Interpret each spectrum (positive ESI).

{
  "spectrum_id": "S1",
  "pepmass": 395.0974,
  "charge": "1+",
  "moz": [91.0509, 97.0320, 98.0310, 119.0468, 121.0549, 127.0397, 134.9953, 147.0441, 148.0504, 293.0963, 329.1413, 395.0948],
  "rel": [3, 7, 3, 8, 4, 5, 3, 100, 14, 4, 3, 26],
  "ann": ["", "", "", "", "", "C6H7O3+", "", "C9H7O2+", "", "", "", "C18H19O10+ (precursor)"]
}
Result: Composition C18H19O10+; not identified further. May be an in-source fragment. tR 3.0 min.

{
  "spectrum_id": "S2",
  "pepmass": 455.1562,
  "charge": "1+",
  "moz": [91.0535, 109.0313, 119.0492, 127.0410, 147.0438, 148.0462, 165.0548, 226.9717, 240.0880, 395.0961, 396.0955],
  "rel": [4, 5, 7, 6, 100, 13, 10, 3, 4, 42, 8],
  "ann": ["", "", "C8H7O+", "", "C9H7O2+", "", "C9H9O3+", "", "", "C18H19O10+ loss of C3H8O", ""]
}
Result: Likely formula C21H26O11 ([M+H]+, ion C21H27O11+). Class: Cinnamic acids and derivatives. tR 2.9 min.

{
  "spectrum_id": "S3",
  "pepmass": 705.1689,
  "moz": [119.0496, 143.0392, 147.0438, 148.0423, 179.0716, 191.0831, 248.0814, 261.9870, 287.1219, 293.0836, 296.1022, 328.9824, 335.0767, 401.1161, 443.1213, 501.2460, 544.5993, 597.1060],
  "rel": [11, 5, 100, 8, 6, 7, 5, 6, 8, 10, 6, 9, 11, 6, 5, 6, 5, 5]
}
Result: No confident match or formula. tR 3.0 min.

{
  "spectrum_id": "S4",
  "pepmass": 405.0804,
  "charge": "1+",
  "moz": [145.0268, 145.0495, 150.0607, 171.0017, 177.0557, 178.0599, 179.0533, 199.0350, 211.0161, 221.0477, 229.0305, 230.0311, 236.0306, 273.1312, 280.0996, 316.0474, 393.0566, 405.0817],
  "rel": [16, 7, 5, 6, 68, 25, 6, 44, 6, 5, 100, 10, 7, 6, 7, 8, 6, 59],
  "ann": ["", "C6H9O4+", "", "", "", "", "C6H11O6+", "C10H8NaO3+", "", "", "C7H10NaO7+ loss of C10H8O3", "", "", "", "", "", "", "C17H18NaO10+ (precursor)"]
}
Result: Likely formula C17H18O10 ([M+Na]+, ion C17H18NaO10+). tR 3.1 min.
Chance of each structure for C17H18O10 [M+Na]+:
COC(=O)C(O)C1OC(=O)C(O)C1OC(=O)C=Cc1ccc(O)c(OC)c1: 0.21
COC(=O)C(CC(=O)O)C(OC(=O)C=Cc1ccc(O)c(OC)c1)C(=O)O (in silico): 0.09
COC(=O)C(OC(=O)C=Cc1ccc(O)c(OC)c1)C(CC(=O)O)C(=O)O (in silico): 0.03
none of these: 0.67

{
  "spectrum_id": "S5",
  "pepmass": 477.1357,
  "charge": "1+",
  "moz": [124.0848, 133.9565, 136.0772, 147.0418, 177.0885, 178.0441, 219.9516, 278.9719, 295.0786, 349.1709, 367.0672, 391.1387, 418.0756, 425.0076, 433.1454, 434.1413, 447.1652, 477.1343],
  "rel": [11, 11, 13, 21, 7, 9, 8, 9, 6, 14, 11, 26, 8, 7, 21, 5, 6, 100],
  "ann": ["", "", "", "C7H8NaO2+", "C9H14NaO2+", "", "", "", "", "", "C16H15O10+ loss of C5H11NaO", "C20H23O8+ loss of CH3NaO3", "", "", "C20H26NaO9+ loss of CO2", "", "", "C21H26NaO11+ (precursor)"]
}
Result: Likely formula C21H26O11 ([M+Na]+, ion C21H26NaO11+). Another ion of the same compound would help confirm this. tR 3.0 min.

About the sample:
Species: Citrus medica
Mass spectrometer: maXis 4G
Study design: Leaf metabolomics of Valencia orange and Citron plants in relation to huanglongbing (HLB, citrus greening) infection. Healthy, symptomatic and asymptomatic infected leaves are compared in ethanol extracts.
Material: leaf
Strain: Citron
Extract: ethanol
Data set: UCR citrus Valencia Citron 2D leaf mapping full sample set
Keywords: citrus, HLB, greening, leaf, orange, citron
